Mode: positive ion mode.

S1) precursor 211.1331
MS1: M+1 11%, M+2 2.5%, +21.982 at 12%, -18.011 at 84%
55.055=0.341 C4H7+ | 55.935=0.226 | 67.055=0.582 C5H7+ | 69.071=0.343 C5H9+ | 71.050=0.229 C4H7O+ | 79.055=0.456 C6H7+ | 81.071=0.534 C6H9+ | 91.055=0.716 C7H7+ | 93.071=0.389 C7H9+ | 95.050=0.412 C6H7O+ | 105.070=0.685 C8H9+ | 109.065=0.426 C7H9O+ | 123.044=0.331 | 133.101=1.000 C10H13+ (loss of C2H6O3) | 147.117=0.223 C11H15+ (loss of CH2O2 + H2O) | 151.112=0.612 C10H15O+ (loss of C2H4O2) | 167.071=0.229 | 193.122=0.244 C12H17O2+ (loss of H2O)
Assignment: C12H18O3, seen as [M+H]+. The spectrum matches Jasmonic acid, CCC=CCC1C(=O)CCC1CC(=O)O (MSI level 2). (Fatty Acyls). Observed at 202 s. Collision energy 60.

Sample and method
Sample origin: Rattus norvegicus
Mass spectrometer: Thermo Q Exactive Orbitrap
Preparation in this study: Feces (100 mg) extracted with 75% methanol, sonicated, centrifuged and filtered; reversed-phase UPLC HSS T3 column, Thermo Q Exactive Orbitrap.
Time: 2 weeks
Material: feces
Treatment: normal saline (CCl4 model control)
Health: CCl4-induced liver fibrosis
Sample metadata: sample source: normal saline
Title: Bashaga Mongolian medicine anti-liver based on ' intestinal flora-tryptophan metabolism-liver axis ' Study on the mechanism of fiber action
